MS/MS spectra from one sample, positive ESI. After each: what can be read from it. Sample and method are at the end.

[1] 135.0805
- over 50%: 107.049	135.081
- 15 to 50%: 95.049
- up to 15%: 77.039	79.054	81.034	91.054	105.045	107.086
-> Composition C9H11O+; not identified further. Likely class: Phenol ethers. Confidence 1.00. Retention time: 6.0 min.
Fragment ions: 95.049 C6H7O+ (loss of C3H4) | 107.049 C7H7O+ (loss of C2H4) | 107.086 C8H11+ (loss of CO) | 135.081 precursor

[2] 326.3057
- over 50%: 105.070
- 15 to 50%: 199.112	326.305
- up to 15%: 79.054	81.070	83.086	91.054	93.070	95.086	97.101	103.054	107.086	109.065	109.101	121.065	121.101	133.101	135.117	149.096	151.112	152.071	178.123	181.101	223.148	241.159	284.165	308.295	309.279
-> Composition C20H40NO2+; not identified further. Confidence 1.00. Retention time: 6.0 min.
Fragment ions: 105.070 C8H9+ | 109.065 C7H9O+ | 149.096 C10H13O+ | 309.279 C20H37O2+ (loss of NH3) | 326.305 precursor

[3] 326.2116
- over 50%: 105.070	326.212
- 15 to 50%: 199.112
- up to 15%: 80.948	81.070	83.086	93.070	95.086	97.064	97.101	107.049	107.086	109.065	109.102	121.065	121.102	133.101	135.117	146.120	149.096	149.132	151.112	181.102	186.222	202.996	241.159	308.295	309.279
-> Composition C21H28NO2+; not identified further. Confidence 1.00. Retention time: 6.1 min.
Fragment ions: 81.070 C6H9+ | 83.086 C6H11+ | 95.086 C7H11+ | 97.101 C7H13+ | 105.070 C8H9+ | 109.065 C7H9O+ | 121.102 C9H13+ | 149.096 C10H13O+ | 199.112 C14H15O+ | 241.159 C17H21O+ (loss of C4H7NO) | 326.212 precursor

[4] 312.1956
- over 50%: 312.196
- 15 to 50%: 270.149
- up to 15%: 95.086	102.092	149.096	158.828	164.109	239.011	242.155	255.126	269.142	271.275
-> Composition C20H26NO2+; not identified further. Confidence 0.95. Retention time: 6.0 min.
Fragment ions: 95.086 C7H11+ | 102.092 C5H12NO+ | 149.096 C10H13O+ | 242.155 C16H20NO+ (loss of C4H6O) | 270.149 C17H20NO2+ (loss of C3H6) | 312.196 precursor
Ranked candidates for C20H25NO2 [M+H]+: CC1=CC(=O)C(C(C)C)=CC1=Nc1cc(C(C)C)c(O)cc1C, p=0.27 | none of these, p=0.73

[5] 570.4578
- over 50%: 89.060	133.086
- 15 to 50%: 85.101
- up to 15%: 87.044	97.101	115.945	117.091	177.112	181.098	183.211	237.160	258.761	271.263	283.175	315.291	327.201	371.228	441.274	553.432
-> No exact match. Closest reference: Polidocanol, CCCCCCCCCCCCOCCOCCOCCOCCOCCOCCOCCOCCOCCO ([M+NH4]+ 600.4681), shifted by -30.0106 (-CH2O). That gives C29H60O9 ([M+NH4]+). Treat the relationship as a lead only. Retention time: 6.1 min.
Fragment ions: 85.101 C6H13+ | 87.044 C4H7O2+ | 89.060 C4H9O2+ | 97.101 C7H13+ | 117.091 C6H13O2+ | 133.086 C6H13O3+ | 177.112 C8H17O4+ | 183.211 C13H27+ | 271.263 C17H35O2+ | 283.175 C12H27O7+ | 327.201 C14H31O8+ | 371.228 C16H35O9+ | 553.432 C29H61O9+ (loss of NH3)

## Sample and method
Sample origin: Homo sapiens
Instrument: Q Exactive
Run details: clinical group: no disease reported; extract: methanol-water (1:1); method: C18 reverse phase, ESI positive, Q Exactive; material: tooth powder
Dataset: phase2 1000 teeth
MassIVE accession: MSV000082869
